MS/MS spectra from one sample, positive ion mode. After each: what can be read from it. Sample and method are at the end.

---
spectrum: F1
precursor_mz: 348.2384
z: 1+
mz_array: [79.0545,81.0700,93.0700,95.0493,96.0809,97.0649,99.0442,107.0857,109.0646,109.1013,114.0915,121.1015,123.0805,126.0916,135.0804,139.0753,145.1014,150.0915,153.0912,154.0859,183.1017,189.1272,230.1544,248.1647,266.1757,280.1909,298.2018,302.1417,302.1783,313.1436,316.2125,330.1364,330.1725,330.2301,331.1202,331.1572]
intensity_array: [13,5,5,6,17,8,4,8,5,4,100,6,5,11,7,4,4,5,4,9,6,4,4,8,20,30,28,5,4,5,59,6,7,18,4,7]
ion: ["C6H7+","C6H9+","C7H9+","C6H7O+","C6H10N+","C6H9O+","C5H7O2+","C8H11+","C7H9O+","C8H13+","C6H12NO+","C9H13+","C8H11O+","C7H12NO+","C9H11O+",null,"C11H13+","C9H12NO+","C9H13O2+","C8H12NO2+","C10H15O3+",null,null,"C15H22NO2+","C15H24NO3+","C16H26NO3+","C16H28NO4+",null,null,null,"C16H30NO5+",null,null,null,null,null]
Assignment: Ion C17H34NO6+, likely [M+H]+ of C17H33NO6; structure open. Likely class: Fatty Acyls. RT = 330 s

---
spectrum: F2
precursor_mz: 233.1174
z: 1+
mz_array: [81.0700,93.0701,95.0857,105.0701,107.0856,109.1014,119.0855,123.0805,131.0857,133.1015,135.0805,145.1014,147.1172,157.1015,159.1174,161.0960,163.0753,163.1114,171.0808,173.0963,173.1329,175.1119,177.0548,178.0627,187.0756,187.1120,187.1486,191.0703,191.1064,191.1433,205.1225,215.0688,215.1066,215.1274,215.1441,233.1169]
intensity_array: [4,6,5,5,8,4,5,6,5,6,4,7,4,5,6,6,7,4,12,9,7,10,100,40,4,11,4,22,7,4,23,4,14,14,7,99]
ion: ["C6H9+","C7H9+","C7H11+","C8H9+","C8H11+","C8H13+","C9H11+","C8H11O+","C10H11+","C10H13+","C9H11O+","C11H13+",null,"C12H13+","C12H15+","C11H13O+","C10H11O2+",null,"C12H11O+","C12H13O+",null,"C12H15O+","C10H9O3+","C10H10O3+•",null,"C13H15O+",null,"C11H11O3+","C12H15O2+",null,"C13H17O2+",null,"C14H15O2+",null,null,"C14H17O3+ (precursor)"]
Assignment: The ion is C14H17O3+. RT = 335 s

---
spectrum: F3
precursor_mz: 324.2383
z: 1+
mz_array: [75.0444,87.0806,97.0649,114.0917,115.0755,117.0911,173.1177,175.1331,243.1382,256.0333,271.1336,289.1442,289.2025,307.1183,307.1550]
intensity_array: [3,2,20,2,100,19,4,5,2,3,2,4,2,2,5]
ion: [null,null,"C6H9O+",null,"C6H11O2+","C6H13O2+","C9H17O3+","C9H19O3+",null,null,null,null,null,null,null]
Assignment: Ion C15H34NO6+, likely [M+NH4]+ of C15H30O6; structure open. RT = 335 s

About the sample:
Source given for the study: environmental samples
Acquired on: Q Exactive
Study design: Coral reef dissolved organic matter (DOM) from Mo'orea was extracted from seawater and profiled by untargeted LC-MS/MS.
Material: seawater DOM (PPL extract)
Method: Q Exactive LC-MS/MS, PPL extract
Setting: coral reef, Mo'orea
Data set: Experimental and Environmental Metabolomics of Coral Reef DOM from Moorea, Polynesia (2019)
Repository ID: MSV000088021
